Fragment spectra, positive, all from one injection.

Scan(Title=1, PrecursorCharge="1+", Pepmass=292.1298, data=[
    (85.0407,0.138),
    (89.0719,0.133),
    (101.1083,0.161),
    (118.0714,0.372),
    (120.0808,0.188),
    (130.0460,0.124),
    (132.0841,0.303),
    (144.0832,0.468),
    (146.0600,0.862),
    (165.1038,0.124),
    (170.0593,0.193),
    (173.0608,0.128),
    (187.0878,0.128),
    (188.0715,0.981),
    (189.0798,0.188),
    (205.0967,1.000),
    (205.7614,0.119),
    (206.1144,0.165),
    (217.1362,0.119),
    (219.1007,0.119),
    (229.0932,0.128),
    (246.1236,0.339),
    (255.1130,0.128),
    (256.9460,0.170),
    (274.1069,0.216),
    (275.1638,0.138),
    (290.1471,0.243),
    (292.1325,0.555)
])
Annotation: Likely formula C14H17N3O4 ([M+H]+, ion C14H18N3O4+). (p = 0.98). Retention 1.3 min.
Candidates for C14H17N3O4 [M+H]+, with the chance of each: NC(CO)C(=O)NC(Cc1c[nH]c2ccccc12)C(=O)O, p=0.29; something else, p=0.71

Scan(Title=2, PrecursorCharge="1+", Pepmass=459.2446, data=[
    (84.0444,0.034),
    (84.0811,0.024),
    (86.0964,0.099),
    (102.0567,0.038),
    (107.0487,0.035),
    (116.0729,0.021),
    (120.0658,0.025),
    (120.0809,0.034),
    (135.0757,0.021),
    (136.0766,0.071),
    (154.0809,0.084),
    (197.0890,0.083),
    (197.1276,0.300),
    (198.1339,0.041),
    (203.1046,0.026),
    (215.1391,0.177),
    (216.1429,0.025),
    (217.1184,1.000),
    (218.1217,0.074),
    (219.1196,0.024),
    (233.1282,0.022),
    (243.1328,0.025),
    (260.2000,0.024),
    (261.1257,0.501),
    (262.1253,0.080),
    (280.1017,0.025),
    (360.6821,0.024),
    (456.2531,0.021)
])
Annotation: Likely formula C20H34N4O8 ([M+H]+, ion C20H35N4O8+). Likely class: Polypeptides. (p = 0.95). Retention 1.5 min.
Candidates for C20H34N4O8 [M+H]+, with the chance of each: CCC(C)C(NC(=O)C(N)CCC(=O)O)C(=O)N1CCCC1C(=O)NC(C(=O)O)C(C)O (in silico), p=0.09; CC(C)CC(NC(=O)C(N)CCC(=O)O)C(=O)N1CCCC1C(=O)NC(C(=O)O)C(C)O (in silico), p=0.06; something else, p=0.85

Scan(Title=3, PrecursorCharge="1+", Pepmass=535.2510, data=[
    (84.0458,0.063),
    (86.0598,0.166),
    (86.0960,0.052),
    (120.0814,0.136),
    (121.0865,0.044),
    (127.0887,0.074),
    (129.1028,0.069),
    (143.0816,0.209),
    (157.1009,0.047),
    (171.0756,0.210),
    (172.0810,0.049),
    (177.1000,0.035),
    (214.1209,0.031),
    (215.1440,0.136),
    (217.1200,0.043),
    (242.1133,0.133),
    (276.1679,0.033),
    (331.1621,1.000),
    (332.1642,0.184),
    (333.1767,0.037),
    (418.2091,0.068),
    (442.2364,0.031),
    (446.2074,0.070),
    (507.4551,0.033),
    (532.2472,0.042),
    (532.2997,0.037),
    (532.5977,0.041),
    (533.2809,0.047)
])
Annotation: Fragment formulas: 331.1621 C13H23N4O6+, 143.0816 C6H11N2O2+. Likely formula C24H34N6O8 ([M+H]+, ion C24H35N6O8+). Likely class: Carboxylic acids and derivatives. (p = 0.91). Retention 2.1 min.

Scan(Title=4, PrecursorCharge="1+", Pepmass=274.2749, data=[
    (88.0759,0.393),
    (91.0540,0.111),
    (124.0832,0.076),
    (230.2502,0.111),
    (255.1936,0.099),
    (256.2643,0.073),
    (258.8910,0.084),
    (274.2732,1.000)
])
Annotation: Assigned ions: 256.2643 C16H34NO+, 230.2502 C14H32NO+, 88.0759 C4H10NO+. The ion is C16H36NO2+. (p = 0.98). Retention 9.1 min.
Candidates, with the chance of each: Palmitic acid, CCCCCCCCCCCCCCCC(=O)O as [M+NH4]+, p=0.30; Lauryldiethanolamine, CCCCCCCCCCCCN(CCO)CCO as [M+H]+, p=0.07; something else, p=0.63

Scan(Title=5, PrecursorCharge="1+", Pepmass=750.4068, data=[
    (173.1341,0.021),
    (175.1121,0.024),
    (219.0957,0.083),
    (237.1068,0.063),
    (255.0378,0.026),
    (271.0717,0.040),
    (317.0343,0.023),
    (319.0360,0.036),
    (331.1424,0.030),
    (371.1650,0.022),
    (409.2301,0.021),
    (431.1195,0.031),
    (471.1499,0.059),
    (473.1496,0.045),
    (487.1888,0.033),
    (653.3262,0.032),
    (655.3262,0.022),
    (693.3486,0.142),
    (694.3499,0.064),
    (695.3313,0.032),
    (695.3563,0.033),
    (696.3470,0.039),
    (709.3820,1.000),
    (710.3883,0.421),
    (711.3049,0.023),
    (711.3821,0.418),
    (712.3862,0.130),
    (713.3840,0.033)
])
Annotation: Precursor ion composition C42H50F2N9O2+; no structure assigned. Retention 9.3 min.

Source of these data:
Species named by the depositors: Homo sapiens
MS platform: maXis
Preparation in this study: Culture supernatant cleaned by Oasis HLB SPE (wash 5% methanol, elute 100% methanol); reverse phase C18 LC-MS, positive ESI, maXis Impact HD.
Strain: Actinomyces graevenitzii C83
Setting: anaerobic
Extract: SPE, 100% methanol elution
Method: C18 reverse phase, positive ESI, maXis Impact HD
Medium: reinforced clostridial medium
Material: culture supernatant
Dataset: HMP cultures full set
Keywords: bacteria, cultures, gut
